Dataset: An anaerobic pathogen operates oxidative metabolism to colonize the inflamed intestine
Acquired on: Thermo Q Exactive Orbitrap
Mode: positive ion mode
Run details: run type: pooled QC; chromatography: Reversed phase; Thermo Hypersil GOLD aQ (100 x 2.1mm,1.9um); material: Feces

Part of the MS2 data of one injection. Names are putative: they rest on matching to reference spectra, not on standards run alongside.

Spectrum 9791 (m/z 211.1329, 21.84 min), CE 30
(69.0698,3%) = C5H9+ (loss of C7H10O3)
(71.0488,4%) = C4H7O+ (loss of C8H12O2)
(80.9482,3%)
(95.0855,4%) = C7H11+ (loss of C5H8O3)
(109.1014,5%) = C8H13+ (loss of C4H6O3)
(111.0442,9%) = C6H7O2+ (loss of C6H12O)
(123.0805,42%) = C8H11O+ (loss of C4H8O2)
(125.0966,4%) = C8H13O+ (loss of C4H6O2)
(151.1120,8%) = C10H15O+ (loss of C2H4O2)
(153.0911,36%) = C9H13O2+ (loss of C3H6O)
(165.1279,6%) = C11H17O+ (loss of CH2O2)
(175.1499,3%)
(190.9403,3%)
(193.1222,4%) = C12H17O2+ (loss of H2O)
(193.1582,4%)
(211.1329,100%) = precursor
Which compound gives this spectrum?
Ion formula C12H19O3+; adduct and structure open. (p = 1.00)

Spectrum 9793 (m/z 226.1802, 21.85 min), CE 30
(67.0545,33%) = C5H7+ (loss of C8H17NO2)
(69.0699,14%) = C5H9+ (loss of C8H15NO2)
(79.0545,19%) = C6H7+ (loss of C7H17NO2)
(81.0703,66%) = C6H9+ (loss of C7H15NO2)
(83.0859,26%) = C6H11+ (loss of C7H13NO2)
(90.9772,28%)
(95.0858,47%) = C7H11+ (loss of C6H13NO2)
(107.0855,37%) = C8H11+ (loss of C5H13NO2)
(109.0659,15%) = C7H9O+ (loss of C6H15NO)
(111.0805,12%) = C7H11O+ (loss of C6H13NO)
(121.1015,25%) = C9H13+ (loss of C4H11NO2)
(122.1213,11%)
(131.0860,21%) = C10H11+ (loss of C3H13NO2)
(156.1347,12%)
(156.8898,15%)
(163.1480,28%) = C12H19+ (loss of CH5NO2)
(173.1330,67%) = C13H17+ (loss of 2 H2O + NH3)
(180.1757,21%) = C12H22N+ (loss of CH2O2)
(191.1419,20%)
(198.1857,14%) = C12H24NO+ (loss of CO)
(202.8953,18%)
(209.1546,36%) = C13H21O2+ (loss of NH3)
(212.8629,12%)
(220.9066,21%)
(226.1804,100%) = precursor
Which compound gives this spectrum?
Ion formula C13H24NO2+; adduct and structure open. (p = 0.98)

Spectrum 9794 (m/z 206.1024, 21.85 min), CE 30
(73.0284,100%) = C3H5O2+ (loss of C5H11NO3)
(88.0761,11%) = C4H10NO+ (loss of C4H6O4)
(97.9007,4%)
(114.0913,7%) = C6H12NO+ (loss of C2H4O4)
(118.9489,8%)
(134.0821,6%) = C5H12NO3+ (loss of C3H4O2)
(156.0210,5%)
(160.0968,64%) = C7H14NO3+ (loss of CH2O2)
(163.8488,5%)
(182.9534,6%)
(206.1019,73%) = precursor
Which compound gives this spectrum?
Ion C8H16NO5+, likely [M+H]+ of C8H15NO5; structure open. Likely class: Carboxylic acids and derivatives. (p = 0.88).
Chance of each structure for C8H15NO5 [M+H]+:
  O=COCCN(CCO)CCOC=O (in silico): 0.12
  not listed: 0.88

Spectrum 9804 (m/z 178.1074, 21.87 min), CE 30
(58.0656,12%) = C3H8N+ (loss of C4H8O4)
(70.0649,18%) = C4H8N+ (loss of C3H8O4)
(73.0284,60%) = C3H5O2+ (loss of C4H11NO2)
(88.0222,20%)
(88.0763,26%) = C4H10NO+ (loss of C3H6O3)
(106.0864,22%) = C4H12NO2+ (loss of C3H4O2)
(119.0493,25%)
(132.1019,81%) = C6H14NO2+ (loss of CH2O2)
(160.0971,11%) = C7H14NO3+ (loss of H2O)
(178.1078,100%) = precursor
Which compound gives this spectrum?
Ion formula C7H16NO4+; adduct and structure open. Likely class: Carboxylic acids and derivatives. (p = 1.00).
Chance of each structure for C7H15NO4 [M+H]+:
  2-[bis(2-hydroxyethyl)amino]ethyl formate, O=COCCN(CCO)CCO: 0.31
  not listed: 0.69

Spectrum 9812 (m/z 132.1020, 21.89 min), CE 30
(72.0811,100%) = C4H10N+ (loss of C2H4O2)
(73.0285,66%) = C3H5O2+ (loss of C3H9N)
(86.0970,64%) = C5H12N+ (loss of CH2O2)
(90.9039,61%)
(115.0759,64%) = C6H11O2+ (loss of NH3)
(122.0200,55%)
Best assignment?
Ion formula C6H14NO2+; adduct and structure open. (p = 1.00)

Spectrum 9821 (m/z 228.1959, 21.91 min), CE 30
(55.0546,22%) = C4H7+ (loss of C9H19NO2)
(57.0700,11%) = C4H9+ (loss of C9H17NO2)
(60.0447,17%) = C2H6NO+ (loss of C11H20O)
(64.0842,7%)
(67.0543,33%) = C5H7+ (loss of C8H19NO2)
(69.0698,32%) = C5H9+ (loss of C8H17NO2)
(73.9804,7%)
(81.0705,46%) = C6H9+ (loss of C7H17NO2)
(83.0861,55%) = C6H11+ (loss of C7H15NO2)
(85.0651,8%) = C5H9O+ (loss of C8H17NO)
(93.0703,9%) = C7H9+ (loss of C6H17NO2)
(95.0858,100%) = C7H11+ (loss of C6H15NO2)
(97.0650,8%) = C6H9O+ (loss of C7H17NO)
(97.1014,31%) = C7H13+ (loss of C6H13NO2)
(109.1010,74%) = C8H13+ (loss of C5H13NO2)
(119.0855,26%) = C9H11+ (loss of C4H15NO2)
(133.1015,22%) = C10H13+ (loss of C3H13NO2)
(147.1165,13%) = C11H15+ (loss of C2H11NO2)
(151.1477,15%) = C11H19+ (loss of C2H7NO2)
(175.1483,97%) = C13H19+ (loss of 2 H2O + NH3)
(193.1585,50%) = C13H21O+ (loss of H2O + NH3)
(211.1692,23%) = C13H23O2+ (loss of NH3)
(228.1955,33%) = precursor
What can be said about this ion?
Ion formula C13H26NO2+; adduct and structure open. (p = 1.00)

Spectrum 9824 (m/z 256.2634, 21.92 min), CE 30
(57.0699,5%) = C4H9+ (loss of C12H25NO)
(60.0447,14%) = C2H6NO+ (loss of C14H28)
(232.9260,3%)
(239.1485,3%)
(256.2635,100%) = precursor
What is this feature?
Ion C16H34NO+, likely [M+H]+ of C16H33NO; structure open. (p = 0.96).
Chance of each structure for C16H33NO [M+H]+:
  N-tetradecylacetamide, CCCCCCCCCCCCCCNC(C)=O: 0.48
  N-(12-methyltridecyl)acetamide, CC(=O)NCCCCCCCCCCCC(C)C: 0.06
  not listed: 0.46

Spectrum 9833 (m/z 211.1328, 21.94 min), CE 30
(55.9215,3%)
(71.0492,4%) = C4H7O+ (loss of C8H12O2)
(81.0704,4%) = C6H9+ (loss of C6H10O3)
(84.9740,4%)
(95.0859,5%) = C7H11+ (loss of C5H8O3)
(111.0442,8%) = C6H7O2+ (loss of C6H12O)
(123.0802,44%) = C8H11O+ (loss of C4H8O2)
(125.0964,6%) = C8H13O+ (loss of C4H6O2)
(151.1120,6%) = C10H15O+ (loss of C2H4O2)
(153.0907,34%) = C9H13O2+ (loss of C3H6O)
(165.1275,7%) = C11H17O+ (loss of CH2O2)
(175.1487,3%)
(193.1221,4%) = C12H17O2+ (loss of H2O)
(211.1328,100%) = precursor
Identity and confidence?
Ion formula C12H19O3+; adduct and structure open. (p = 1.00)

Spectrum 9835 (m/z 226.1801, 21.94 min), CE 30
(51.9399,10%)
(67.0544,19%) = C5H7+ (loss of C8H17NO2)
(79.0544,19%) = C6H7+ (loss of C7H17NO2)
(80.1061,10%)
(81.0703,65%) = C6H9+ (loss of C7H15NO2)
(83.0859,21%) = C6H11+ (loss of C7H13NO2)
(90.9768,27%)
(91.0547,11%) = C7H7+ (loss of C6H17NO2)
(93.0701,19%) = C7H9+ (loss of C6H15NO2)
(95.0859,71%) = C7H11+ (loss of C6H13NO2)
(102.8943,11%)
(105.1395,10%)
(107.0855,38%) = C8H11+ (loss of C5H13NO2)
(109.1012,13%) = C8H13+ (loss of C5H11NO2)
(117.1142,10%)
(117.9797,16%)
(121.1011,15%) = C9H13+ (loss of C4H11NO2)
(131.0856,20%) = C10H11+ (loss of C3H13NO2)
(149.1322,13%) = C11H17+ (loss of C2H7NO2)
(163.1481,24%) = C12H19+ (loss of CH5NO2)
(173.1323,55%) = C13H17+ (loss of 2 H2O + NH3)
(180.1738,17%)
(191.1437,26%) = C13H19O+ (loss of H2O + NH3)
(202.8949,21%)
(209.1542,31%) = C13H21O2+ (loss of NH3)
(220.9066,30%)
(226.1807,100%) = precursor
Identity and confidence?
Ion formula C13H24NO2+; adduct and structure open. (p = 0.98)

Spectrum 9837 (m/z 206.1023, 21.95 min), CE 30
(63.0206,5%)
(73.0284,100%) = C3H5O2+ (loss of C5H11NO3)
(88.0754,10%) = C4H10NO+ (loss of C4H6O4)
(114.0915,12%) = C6H12NO+ (loss of C2H4O4)
(116.0524,10%)
(118.9485,11%)
(129.0284,5%)
(134.0346,6%)
(134.0815,7%) = C5H12NO3+ (loss of C3H4O2)
(160.0970,90%) = C7H14NO3+ (loss of CH2O2)
(182.9525,8%)
(206.1024,89%) = precursor
Annotation?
Ion C8H16NO5+, likely [M+H]+ of C8H15NO5; structure open. Likely class: Carboxylic acids and derivatives. (p = 0.88).
Chance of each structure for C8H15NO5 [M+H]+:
  O=COCCN(CCO)CCOC=O (in silico): 0.12
  not listed: 0.88

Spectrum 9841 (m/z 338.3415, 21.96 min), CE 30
(55.0545,8%) = C4H7+
(57.0701,18%) = C4H9+
(69.0699,19%) = C5H9+
(71.0854,11%) = C5H11+
(81.0702,7%) = C6H9+
(83.0861,23%) = C6H11+
(85.1015,5%)
(95.0857,9%) = C7H11+
(97.0110,3%)
(97.0645,5%)
(97.1013,14%) = C7H13+
(100.0759,5%) = C5H10NO+
(107.0854,5%) = C8H11+
(107.9667,12%)
(109.1011,6%) = C8H13+
(111.0801,7%)
(111.1165,7%) = C8H15+
(114.0912,5%) = C6H12NO+
(121.1011,8%) = C9H13+
(125.0961,4%)
(135.1173,5%) = C10H15+
(149.1323,6%) = C11H17+ (loss of C11H27NO)
(218.2635,3%)
(303.3045,14%) = C22H39+ (loss of H2O + NH3)
(321.3150,25%) = C22H41O+ (loss of NH3)
(332.9692,4%)
(338.3414,100%) = precursor
What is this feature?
[M+H]+ of FA 22:1 amide, C22H43NO; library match, given at the level the spectrum supports. The chain is known only by its carbons and double bonds. Class: fatty acid amide.

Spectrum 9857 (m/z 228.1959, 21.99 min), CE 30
(50.0408,8%)
(55.0546,25%) = C4H7+ (loss of C9H19NO2)
(60.0444,8%) = C2H6NO+ (loss of C11H20O)
(67.0545,29%) = C5H7+ (loss of C8H19NO2)
(69.0702,27%) = C5H9+ (loss of C8H17NO2)
(80.9485,9%)
(81.0704,48%) = C6H9+ (loss of C7H17NO2)
(83.0860,51%) = C6H11+ (loss of C7H15NO2)
(93.0706,9%) = C7H9+ (loss of C6H17NO2)
(95.0858,100%) = C7H11+ (loss of C6H15NO2)
(97.0654,8%) = C6H9O+ (loss of C7H17NO)
(97.1013,36%) = C7H13+ (loss of C6H13NO2)
(109.1012,66%) = C8H13+ (loss of C5H13NO2)
(111.0805,12%) = C7H11O+ (loss of C6H15NO)
(111.1171,9%) = C8H15+ (loss of C5H11NO2)
(119.0858,21%) = C9H11+ (loss of C4H15NO2)
(121.1014,9%) = C9H13+ (loss of C4H13NO2)
(133.1014,22%) = C10H13+ (loss of C3H13NO2)
(135.1174,8%) = C10H15+ (loss of C3H11NO2)
(137.0966,11%)
(143.0889,7%)
(147.1166,7%) = C11H15+ (loss of C2H11NO2)
(151.1128,11%) = C10H15O+ (loss of C3H11NO)
(151.1489,13%) = C11H19+ (loss of C2H7NO2)
(160.0967,8%)
(175.1486,80%) = C13H19+ (loss of 2 H2O + NH3)
(177.1393,7%)
(193.1590,63%) = C13H21O+ (loss of H2O + NH3)
(211.1700,28%) = C13H23O2+ (loss of NH3)
(213.7719,9%)
(228.1952,40%) = precursor
Annotation?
Ion formula C13H26NO2+; adduct and structure open. Likely class: Fatty Acyls. (p = 1.00)

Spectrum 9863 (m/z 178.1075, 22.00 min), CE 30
(65.0936,8%)
(73.0284,68%) = C3H5O2+ (loss of C4H11NO2)
(88.0218,20%)
(88.0759,18%) = C4H10NO+ (loss of C3H6O3)
(90.0744,9%)
(106.0861,12%) = C4H12NO2+ (loss of C3H4O2)
(114.0915,14%) = C6H12NO+ (loss of CH2O2 + H2O)
(119.0493,19%)
(132.1020,73%) = C6H14NO2+ (loss of CH2O2)
(178.1077,100%) = precursor
Which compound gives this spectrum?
Ion formula C7H16NO4+; adduct and structure open. Likely class: Carboxylic acids and derivatives. (p = 1.00).
Chance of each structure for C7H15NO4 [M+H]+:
  2-[bis(2-hydroxyethyl)amino]ethyl formate, O=COCCN(CCO)CCO: 0.31
  not listed: 0.69

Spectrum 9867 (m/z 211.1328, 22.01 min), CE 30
(67.0541,4%) = C5H7+ (loss of C7H12O3)
(69.0703,3%) = C5H9+ (loss of C7H10O3)
(71.0493,4%) = C4H7O+ (loss of C8H12O2)
(81.0701,3%) = C6H9+ (loss of C6H10O3)
(95.0859,4%) = C7H11+ (loss of C5H8O3)
(109.1012,6%) = C8H13+ (loss of C4H6O3)
(111.0440,6%) = C6H7O2+ (loss of C6H12O)
(123.0803,43%) = C8H11O+ (loss of C4H8O2)
(125.0959,6%) = C8H13O+ (loss of C4H6O2)
(151.1124,6%) = C10H15O+ (loss of C2H4O2)
(153.0913,38%) = C9H13O2+ (loss of C3H6O)
(165.1281,4%) = C11H17O+ (loss of CH2O2)
(193.1223,8%) = C12H17O2+ (loss of H2O)
(211.1329,100%) = precursor
Best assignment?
Ion formula C12H19O3+; adduct and structure open. (p = 1.00)

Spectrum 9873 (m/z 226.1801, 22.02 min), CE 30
(66.0551,12%)
(67.0542,35%) = C5H7+ (loss of C8H17NO2)
(81.0704,75%) = C6H9+ (loss of C7H15NO2)
(83.0859,16%) = C6H11+ (loss of C7H13NO2)
(90.9772,25%)
(93.0700,19%) = C7H9+ (loss of C6H15NO2)
(95.0861,52%) = C7H11+ (loss of C6H13NO2)
(97.0651,22%) = C6H9O+ (loss of C7H15NO)
(97.1008,10%) = C7H13+ (loss of C6H11NO2)
(107.0854,46%) = C8H11+ (loss of C5H13NO2)
(131.0856,29%) = C10H11+ (loss of C3H13NO2)
(149.1322,23%) = C11H17+ (loss of C2H7NO2)
(163.1484,30%) = C12H19+ (loss of CH5NO2)
(172.0109,11%)
(173.1330,70%) = C13H17+ (loss of 2 H2O + NH3)
(174.8995,12%)
(180.1744,24%) = C12H22N+ (loss of CH2O2)
(191.1425,33%) = C13H19O+ (loss of H2O + NH3)
(192.9117,14%)
(202.8948,29%)
(208.1690,19%) = C13H22NO+ (loss of H2O)
(209.1528,35%)
(213.0658,12%)
(220.9077,22%)
(226.1803,100%) = precursor
Best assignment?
Ion formula C13H24NO2+; adduct and structure open. (p = 0.98)

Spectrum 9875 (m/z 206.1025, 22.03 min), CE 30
(73.0285,100%) = C3H5O2+ (loss of C5H11NO3)
(88.0759,12%) = C4H10NO+ (loss of C4H6O4)
(117.9184,6%)
(118.9496,8%)
(160.0967,73%) = C7H14NO3+ (loss of CH2O2)
(163.1161,6%)
(182.9535,10%)
(206.1026,90%) = precursor
Annotation?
Ion C8H16NO5+, likely [M+H]+ of C8H15NO5; structure open. Likely class: Carboxylic acids and derivatives. (p = 0.87).
Chance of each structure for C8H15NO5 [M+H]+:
  O=COCCN(CCO)CCOC=O (in silico): 0.12
  not listed: 0.88

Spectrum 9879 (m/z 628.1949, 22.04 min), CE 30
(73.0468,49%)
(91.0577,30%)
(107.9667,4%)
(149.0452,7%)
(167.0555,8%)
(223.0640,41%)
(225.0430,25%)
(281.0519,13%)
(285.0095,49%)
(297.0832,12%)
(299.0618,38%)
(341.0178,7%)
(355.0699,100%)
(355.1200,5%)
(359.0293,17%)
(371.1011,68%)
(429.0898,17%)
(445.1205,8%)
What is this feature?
Not annotated.

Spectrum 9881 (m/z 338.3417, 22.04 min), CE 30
(51.0647,3%)
(55.0545,5%) = C4H7+
(57.0701,15%) = C4H9+
(62.0199,3%)
(64.9436,3%)
(69.0698,19%) = C5H9+
(71.0855,8%) = C5H11+
(79.0345,3%)
(81.0702,7%) = C6H9+
(82.9453,3%)
(83.0860,18%) = C6H11+
(85.1017,5%)
(86.0608,3%)
(95.0856,9%) = C7H11+
(97.0650,6%)
(97.1012,14%) = C7H13+
(100.0758,6%) = C5H10NO+
(107.0855,5%) = C8H11+
(107.9666,8%)
(109.1011,7%) = C8H13+
(111.1165,7%) = C8H15+
(121.1008,7%) = C9H13+
(135.1171,7%) = C10H15+
(149.1328,7%) = C11H17+ (loss of C11H27NO)
(184.8903,4%)
(267.1956,5%)
(303.3038,12%)
(321.3155,24%) = C22H41O+ (loss of NH3)
(338.3412,100%) = precursor
Which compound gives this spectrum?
Level 3: C22H43NO | [M+H]+ | FA 22:1 amide or isomer. Compound class: fatty acid amide.
